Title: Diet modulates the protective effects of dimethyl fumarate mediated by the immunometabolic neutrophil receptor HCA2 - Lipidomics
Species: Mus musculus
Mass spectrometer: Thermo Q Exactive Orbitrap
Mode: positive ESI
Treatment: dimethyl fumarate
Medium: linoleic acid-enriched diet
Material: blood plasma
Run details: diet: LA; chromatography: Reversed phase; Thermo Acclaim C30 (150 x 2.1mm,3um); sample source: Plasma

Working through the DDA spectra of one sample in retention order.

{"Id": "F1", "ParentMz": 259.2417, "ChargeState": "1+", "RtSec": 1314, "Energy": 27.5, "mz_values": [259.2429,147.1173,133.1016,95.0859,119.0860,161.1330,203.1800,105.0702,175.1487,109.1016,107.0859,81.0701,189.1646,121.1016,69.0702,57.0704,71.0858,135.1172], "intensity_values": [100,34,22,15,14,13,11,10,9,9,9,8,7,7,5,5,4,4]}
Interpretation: Composition C19H31+; not identified further.
Peaks: m/z 57.0704 C4H9+ | m/z 69.0702 C5H9+ | m/z 71.0858 C5H11+ | m/z 81.0701 C6H9+ | m/z 95.0859 C7H11+ | m/z 105.0702 C8H9+ | m/z 107.0859 C8H11+ | m/z 109.1016 C8H13+ | m/z 119.0860 C9H11+ | m/z 121.1016 C9H13+ | m/z 133.1016 C10H13+ | m/z 135.1172 C10H15+ | m/z 147.1173 C11H15+ | m/z 161.1330 C12H17+ (loss of C7H14) | m/z 175.1487 C13H19+ (loss of C6H12) | m/z 189.1646 C14H21+ (loss of C5H10) | m/z 203.1800 C15H23+ (loss of C4H8) | m/z 259.2429 precursor

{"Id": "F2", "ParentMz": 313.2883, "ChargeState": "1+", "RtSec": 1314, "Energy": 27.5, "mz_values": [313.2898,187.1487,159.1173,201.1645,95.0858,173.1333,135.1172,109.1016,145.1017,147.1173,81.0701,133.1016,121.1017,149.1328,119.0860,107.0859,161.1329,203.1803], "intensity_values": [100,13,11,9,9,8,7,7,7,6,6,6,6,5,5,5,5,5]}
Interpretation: Composition C23H37+; not identified further.
Peaks: m/z 81.0701 C6H9+ | m/z 95.0858 C7H11+ | m/z 107.0859 C8H11+ | m/z 109.1016 C8H13+ | m/z 119.0860 C9H11+ | m/z 121.1017 C9H13+ | m/z 133.1016 C10H13+ | m/z 135.1172 C10H15+ | m/z 145.1017 C11H13+ | m/z 147.1173 C11H15+ | m/z 149.1328 C11H17+ | m/z 159.1173 C12H15+ | m/z 161.1329 C12H17+ | m/z 173.1333 C13H17+ | m/z 187.1487 C14H19+ | m/z 201.1645 C15H21+ | m/z 203.1803 C15H23+ | m/z 313.2898 precursor

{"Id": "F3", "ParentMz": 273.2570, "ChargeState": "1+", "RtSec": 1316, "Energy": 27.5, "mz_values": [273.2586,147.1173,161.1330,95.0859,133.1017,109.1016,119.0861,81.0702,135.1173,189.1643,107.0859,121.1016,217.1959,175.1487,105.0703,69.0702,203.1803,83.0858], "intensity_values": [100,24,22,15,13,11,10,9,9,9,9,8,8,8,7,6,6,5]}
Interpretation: Composition C20H33+; not identified further.
Peaks: m/z 69.0702 C5H9+ | m/z 81.0702 C6H9+ | m/z 83.0858 C6H11+ | m/z 95.0859 C7H11+ | m/z 105.0703 C8H9+ | m/z 107.0859 C8H11+ | m/z 109.1016 C8H13+ | m/z 119.0861 C9H11+ | m/z 121.1016 C9H13+ | m/z 133.1017 C10H13+ | m/z 135.1173 C10H15+ | m/z 147.1173 C11H15+ | m/z 161.1330 C12H17+ | m/z 175.1487 C13H19+ (loss of C7H14) | m/z 189.1643 C14H21+ (loss of C6H12) | m/z 203.1803 C15H23+ (loss of C5H10) | m/z 217.1959 C16H25+ (loss of C4H8) | m/z 273.2586 precursor

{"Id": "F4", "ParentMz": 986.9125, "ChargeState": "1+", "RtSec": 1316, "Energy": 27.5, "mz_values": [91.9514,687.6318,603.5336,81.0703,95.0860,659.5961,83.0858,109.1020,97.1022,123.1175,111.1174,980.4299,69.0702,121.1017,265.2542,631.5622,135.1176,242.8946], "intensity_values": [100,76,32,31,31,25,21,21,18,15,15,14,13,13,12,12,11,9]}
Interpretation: [M+NH4]+ of TG 60:3, C63H116O6 (rule-based lipid annotation).
Peaks: m/z 69.0702 C5H9+ | m/z 81.0703 C6H9+ | m/z 83.0858 C6H11+ | m/z 95.0860 C7H11+ | m/z 97.1022 C7H13+ | m/z 109.1020 C8H13+ | m/z 111.1174 C8H15+ | m/z 121.1017 C9H13+ | m/z 123.1175 C9H15+ | m/z 135.1176 C10H15+ | m/z 265.2542 C18H33O+ | m/z 603.5336 C39H71O4+ | m/z 659.5961 C43H79O4+ | m/z 687.6318 C45H83O4+

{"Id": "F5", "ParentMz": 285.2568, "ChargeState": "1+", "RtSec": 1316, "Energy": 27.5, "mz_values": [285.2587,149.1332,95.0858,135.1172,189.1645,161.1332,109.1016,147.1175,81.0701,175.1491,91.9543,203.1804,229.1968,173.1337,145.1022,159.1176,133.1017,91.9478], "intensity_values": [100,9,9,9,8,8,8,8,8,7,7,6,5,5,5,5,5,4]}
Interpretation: Composition C21H33+; not identified further. Class: Steroids and steroid derivatives.
Candidates, with the chance of each: pregnanediol, CC(O)C1CCC2C3CCC4CC(O)CCC4(C)C3CCC12C as [M+H-2H2O]+: 0.44 | 5alpha-pregnene-3beta-ol, C=CC1CCC2C3CCC4CC(O)CCC4(C)C3CCC12C as [M+H-H2O]+: 0.04 | none of these: 0.52
Peaks: m/z 81.0701 C6H9+ | m/z 95.0858 C7H11+ | m/z 109.1016 C8H13+ | m/z 133.1017 C10H13+ | m/z 135.1172 C10H15+ | m/z 145.1022 C11H13+ | m/z 147.1175 C11H15+ | m/z 149.1332 C11H17+ | m/z 159.1176 C12H15+ | m/z 161.1332 C12H17+ | m/z 173.1337 C13H17+ | m/z 175.1491 C13H19+ | m/z 189.1645 C14H21+ (loss of C7H12) | m/z 203.1804 C15H23+ (loss of C6H10) | m/z 229.1968 C17H25+ (loss of C4H8) | m/z 285.2587 precursor

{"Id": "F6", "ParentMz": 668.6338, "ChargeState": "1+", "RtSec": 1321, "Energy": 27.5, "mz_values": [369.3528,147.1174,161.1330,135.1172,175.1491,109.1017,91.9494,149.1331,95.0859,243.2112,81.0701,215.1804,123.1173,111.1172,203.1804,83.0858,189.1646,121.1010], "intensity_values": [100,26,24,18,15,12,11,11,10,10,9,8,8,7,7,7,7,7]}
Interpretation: [M+NH4]+ of CE 18:1, C45H78O2 (rule-based lipid annotation).
Peaks: m/z 81.0701 C6H9+ | m/z 83.0858 C6H11+ | m/z 95.0859 C7H11+ | m/z 109.1017 C8H13+ | m/z 111.1172 C8H15+ | m/z 121.1010 C9H13+ | m/z 123.1173 C9H15+ | m/z 135.1172 C10H15+ | m/z 147.1174 C11H15+ | m/z 149.1331 C11H17+ | m/z 161.1330 C12H17+ | m/z 175.1491 C13H19+ | m/z 189.1646 C14H21+ | m/z 203.1804 C15H23+ | m/z 215.1804 C16H23+ | m/z 243.2112 C18H27+ | m/z 369.3528 C27H45+

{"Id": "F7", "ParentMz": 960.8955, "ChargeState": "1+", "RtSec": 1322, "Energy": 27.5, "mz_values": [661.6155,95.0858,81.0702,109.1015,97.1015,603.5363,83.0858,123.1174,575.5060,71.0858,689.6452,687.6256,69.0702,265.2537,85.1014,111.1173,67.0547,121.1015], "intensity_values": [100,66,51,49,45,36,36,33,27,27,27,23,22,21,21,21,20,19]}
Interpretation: [M+NH4]+ of TG 58:2, C61H114O6 (rule-based lipid annotation). Sum composition; the individual chains are not resolved.
Peaks: m/z 67.0547 C5H7+ | m/z 69.0702 C5H9+ | m/z 71.0858 C5H11+ | m/z 81.0702 C6H9+ | m/z 83.0858 C6H11+ | m/z 85.1014 C6H13+ | m/z 95.0858 C7H11+ | m/z 97.1015 C7H13+ | m/z 109.1015 C8H13+ | m/z 111.1173 C8H15+ | m/z 121.1015 C9H13+ | m/z 123.1174 C9H15+ | m/z 265.2537 C18H33O+ | m/z 575.5060 C37H67O4+ | m/z 603.5363 C39H71O4+ | m/z 661.6155 C43H81O4+ | m/z 687.6256 C45H83O4+ | m/z 689.6452 C45H85O4+

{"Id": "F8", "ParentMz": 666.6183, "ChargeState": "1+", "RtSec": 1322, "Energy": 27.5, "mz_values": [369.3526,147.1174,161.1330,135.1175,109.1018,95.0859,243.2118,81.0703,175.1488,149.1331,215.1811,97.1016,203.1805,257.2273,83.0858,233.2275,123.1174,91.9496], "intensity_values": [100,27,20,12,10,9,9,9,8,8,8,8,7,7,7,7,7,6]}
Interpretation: Fragments are those of a cholesteryl ester. Mass fits CE 18:2, C45H76O2, as [M+NH4]+. Double-bond position and branching are not determined.
Peaks: m/z 81.0703 C6H9+ | m/z 83.0858 C6H11+ | m/z 95.0859 C7H11+ | m/z 97.1016 C7H13+ | m/z 109.1018 C8H13+ | m/z 123.1174 C9H15+ | m/z 135.1175 C10H15+ | m/z 147.1174 C11H15+ | m/z 149.1331 C11H17+ | m/z 161.1330 C12H17+ | m/z 175.1488 C13H19+ | m/z 203.1805 C15H23+ | m/z 215.1811 C16H23+ | m/z 233.2275 C17H29+ | m/z 243.2118 C18H27+ | m/z 257.2273 C19H29+ | m/z 369.3526 C27H45+

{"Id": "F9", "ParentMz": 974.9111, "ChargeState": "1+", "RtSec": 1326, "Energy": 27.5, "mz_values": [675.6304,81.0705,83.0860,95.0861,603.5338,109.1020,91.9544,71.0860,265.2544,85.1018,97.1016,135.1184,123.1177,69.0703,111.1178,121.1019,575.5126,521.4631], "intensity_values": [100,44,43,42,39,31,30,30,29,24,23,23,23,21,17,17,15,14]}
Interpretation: triacylglycerol; TG 59:2; C62H116O6; [M+NH4]+. Sum composition; the individual chains are not resolved.
Peaks: m/z 69.0703 C5H9+ | m/z 71.0860 C5H11+ | m/z 81.0705 C6H9+ | m/z 83.0860 C6H11+ | m/z 85.1018 C6H13+ | m/z 95.0861 C7H11+ | m/z 97.1016 C7H13+ | m/z 109.1020 C8H13+ | m/z 111.1178 C8H15+ | m/z 121.1019 C9H13+ | m/z 123.1177 C9H15+ | m/z 135.1184 C10H15+ | m/z 265.2544 C18H33O+ | m/z 603.5338 C39H71O4+ | m/z 675.6304 C44H83O4+

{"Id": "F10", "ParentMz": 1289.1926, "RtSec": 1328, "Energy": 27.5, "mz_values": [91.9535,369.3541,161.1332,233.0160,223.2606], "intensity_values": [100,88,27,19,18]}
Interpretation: Unknown.

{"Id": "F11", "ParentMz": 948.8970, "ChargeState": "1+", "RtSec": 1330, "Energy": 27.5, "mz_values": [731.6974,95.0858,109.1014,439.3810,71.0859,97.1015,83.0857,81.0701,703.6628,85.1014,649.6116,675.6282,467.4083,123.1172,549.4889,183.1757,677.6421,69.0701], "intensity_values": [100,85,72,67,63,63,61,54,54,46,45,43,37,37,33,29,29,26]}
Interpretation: [M+NH4]+ of TG 57:1, C60H114O6 (rule-based lipid annotation). Only the total of carbons and double bonds is known.
Peaks: m/z 69.0701 C5H9+ | m/z 71.0859 C5H11+ | m/z 81.0701 C6H9+ | m/z 83.0857 C6H11+ | m/z 85.1014 C6H13+ | m/z 95.0858 C7H11+ | m/z 97.1015 C7H13+ | m/z 109.1014 C8H13+ | m/z 123.1172 C9H15+ | m/z 183.1757 C12H23O+ | m/z 439.3810 C27H51O4+ | m/z 467.4083 C29H55O4+ | m/z 549.4889 C35H65O4+ | m/z 649.6116 C42H81O4+ | m/z 675.6282 C44H83O4+ | m/z 677.6421 C44H85O4+ | m/z 703.6628 C46H87O4+ | m/z 731.6974 C48H91O4+

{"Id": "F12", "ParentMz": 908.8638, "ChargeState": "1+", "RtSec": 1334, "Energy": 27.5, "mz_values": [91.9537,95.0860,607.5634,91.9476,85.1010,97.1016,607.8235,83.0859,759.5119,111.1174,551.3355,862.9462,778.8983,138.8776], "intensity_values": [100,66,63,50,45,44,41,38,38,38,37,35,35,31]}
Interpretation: Lipid: TG 54:0 (C57H110O6, [M+NH4]+). Sum composition; the individual chains are not resolved.
Peaks: m/z 83.0859 C6H11+ | m/z 85.1010 C6H13+ | m/z 95.0860 C7H11+ | m/z 97.1016 C7H13+ | m/z 111.1174 C8H15+ | m/z 607.5634 C39H75O4+

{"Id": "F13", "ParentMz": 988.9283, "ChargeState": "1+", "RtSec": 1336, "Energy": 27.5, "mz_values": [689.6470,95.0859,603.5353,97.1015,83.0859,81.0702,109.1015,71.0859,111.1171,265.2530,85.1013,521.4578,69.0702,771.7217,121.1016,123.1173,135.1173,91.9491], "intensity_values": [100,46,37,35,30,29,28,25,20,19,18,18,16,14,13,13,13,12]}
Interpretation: Level 3: TG 60:2 | C63H118O6 | [M+NH4]+.
Peaks: m/z 69.0702 C5H9+ | m/z 71.0859 C5H11+ | m/z 81.0702 C6H9+ | m/z 83.0859 C6H11+ | m/z 85.1013 C6H13+ | m/z 95.0859 C7H11+ | m/z 97.1015 C7H13+ | m/z 109.1015 C8H13+ | m/z 111.1171 C8H15+ | m/z 121.1016 C9H13+ | m/z 123.1173 C9H15+ | m/z 135.1173 C10H15+ | m/z 265.2530 C18H33O+ | m/z 603.5353 C39H71O4+ | m/z 689.6470 C45H85O4+ | m/z 771.7217 C51H95O4+

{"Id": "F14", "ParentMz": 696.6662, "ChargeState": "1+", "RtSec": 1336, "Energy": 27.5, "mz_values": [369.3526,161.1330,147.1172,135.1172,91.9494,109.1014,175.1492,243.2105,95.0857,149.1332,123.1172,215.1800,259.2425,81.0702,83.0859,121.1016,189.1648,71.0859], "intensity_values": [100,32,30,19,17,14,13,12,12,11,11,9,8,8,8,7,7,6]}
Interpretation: Lipid: CE 20:1 (C47H82O2, [M+NH4]+). The chain is known only by its carbons and double bonds.
Peaks: m/z 71.0859 C5H11+ | m/z 81.0702 C6H9+ | m/z 83.0859 C6H11+ | m/z 95.0857 C7H11+ | m/z 109.1014 C8H13+ | m/z 121.1016 C9H13+ | m/z 123.1172 C9H15+ | m/z 135.1172 C10H15+ | m/z 147.1172 C11H15+ | m/z 149.1332 C11H17+ | m/z 161.1330 C12H17+ | m/z 175.1492 C13H19+ | m/z 189.1648 C14H21+ | m/z 215.1800 C16H23+ | m/z 243.2105 C18H27+ | m/z 259.2425 C19H31+ | m/z 369.3526 C27H45+

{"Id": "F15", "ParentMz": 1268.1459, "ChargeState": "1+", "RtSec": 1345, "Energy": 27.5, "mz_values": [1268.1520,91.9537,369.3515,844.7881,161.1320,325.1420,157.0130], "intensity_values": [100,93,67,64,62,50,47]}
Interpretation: Unassigned.

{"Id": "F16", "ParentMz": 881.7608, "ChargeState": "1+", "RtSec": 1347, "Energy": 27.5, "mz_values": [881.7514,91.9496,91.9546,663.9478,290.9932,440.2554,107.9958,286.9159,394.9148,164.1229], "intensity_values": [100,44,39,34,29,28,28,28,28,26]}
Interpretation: No annotation.

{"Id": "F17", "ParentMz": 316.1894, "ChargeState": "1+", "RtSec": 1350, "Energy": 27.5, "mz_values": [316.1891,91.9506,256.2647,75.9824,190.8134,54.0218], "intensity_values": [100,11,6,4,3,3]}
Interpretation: No confident match or formula.

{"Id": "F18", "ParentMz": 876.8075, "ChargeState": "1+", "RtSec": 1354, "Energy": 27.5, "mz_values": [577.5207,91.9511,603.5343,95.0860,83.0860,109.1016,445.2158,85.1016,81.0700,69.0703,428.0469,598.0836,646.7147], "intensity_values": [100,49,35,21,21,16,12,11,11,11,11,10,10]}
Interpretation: Ion formula probably C55H106NO6+.
Peaks: m/z 69.0703 C5H9+ | m/z 81.0700 C6H9+ | m/z 83.0860 C6H11+ | m/z 85.1016 C6H13+ | m/z 95.0860 C7H11+ | m/z 109.1016 C8H13+ | m/z 577.5207 C37H69O4+ | m/z 603.5343 C39H71O4+

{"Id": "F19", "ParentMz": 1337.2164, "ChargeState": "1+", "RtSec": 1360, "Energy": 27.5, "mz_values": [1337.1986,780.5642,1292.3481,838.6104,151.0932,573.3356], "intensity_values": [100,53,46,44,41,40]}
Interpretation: Unassigned.

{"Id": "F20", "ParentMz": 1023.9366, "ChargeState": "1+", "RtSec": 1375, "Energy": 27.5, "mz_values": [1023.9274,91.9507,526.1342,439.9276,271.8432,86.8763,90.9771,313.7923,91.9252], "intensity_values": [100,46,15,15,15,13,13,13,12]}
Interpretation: No annotation.

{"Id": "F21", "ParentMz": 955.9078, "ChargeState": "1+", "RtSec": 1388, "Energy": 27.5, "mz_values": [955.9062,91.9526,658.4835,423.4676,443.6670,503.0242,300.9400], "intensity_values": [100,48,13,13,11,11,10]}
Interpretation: Unassigned.

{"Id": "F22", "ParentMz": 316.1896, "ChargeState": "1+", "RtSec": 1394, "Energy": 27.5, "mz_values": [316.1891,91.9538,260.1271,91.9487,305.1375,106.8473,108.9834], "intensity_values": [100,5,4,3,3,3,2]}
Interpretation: Unassigned.

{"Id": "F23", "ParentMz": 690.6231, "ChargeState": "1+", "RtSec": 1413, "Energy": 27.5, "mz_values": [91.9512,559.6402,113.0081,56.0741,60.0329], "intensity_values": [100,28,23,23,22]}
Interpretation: No confident match or formula.

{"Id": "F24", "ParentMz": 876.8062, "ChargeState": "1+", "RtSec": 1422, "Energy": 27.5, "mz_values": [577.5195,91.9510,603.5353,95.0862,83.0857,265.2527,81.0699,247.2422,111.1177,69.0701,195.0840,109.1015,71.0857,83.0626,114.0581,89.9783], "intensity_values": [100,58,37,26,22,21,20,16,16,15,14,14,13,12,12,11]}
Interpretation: Ion formula probably C55H106NO6+.
Peaks: m/z 69.0701 C5H9+ | m/z 71.0857 C5H11+ | m/z 81.0699 C6H9+ | m/z 83.0857 C6H11+ | m/z 95.0862 C7H11+ | m/z 109.1015 C8H13+ | m/z 111.1177 C8H15+ | m/z 247.2422 C18H31+ | m/z 265.2527 C18H33O+ | m/z 577.5195 C37H69O4+ | m/z 603.5353 C39H71O4+

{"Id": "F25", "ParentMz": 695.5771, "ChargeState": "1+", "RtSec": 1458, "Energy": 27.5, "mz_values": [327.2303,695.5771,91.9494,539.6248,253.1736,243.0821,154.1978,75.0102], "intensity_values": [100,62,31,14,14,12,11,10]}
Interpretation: Unassigned.

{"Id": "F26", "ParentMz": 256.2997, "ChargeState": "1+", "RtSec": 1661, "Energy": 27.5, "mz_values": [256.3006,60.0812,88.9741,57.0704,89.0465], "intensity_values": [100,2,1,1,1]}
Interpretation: Composition C17H38N+; not identified further. Class: Organonitrogen compounds.
Peaks: m/z 57.0704 C4H9+ | m/z 60.0812 C3H10N+ | m/z 256.3006 precursor

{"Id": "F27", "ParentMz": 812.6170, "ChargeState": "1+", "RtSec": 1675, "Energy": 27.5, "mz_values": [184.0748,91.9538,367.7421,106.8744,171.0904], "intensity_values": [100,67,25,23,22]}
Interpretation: [M+H]+ of PC 38:3, C46H86NO8P (rule-based lipid annotation).
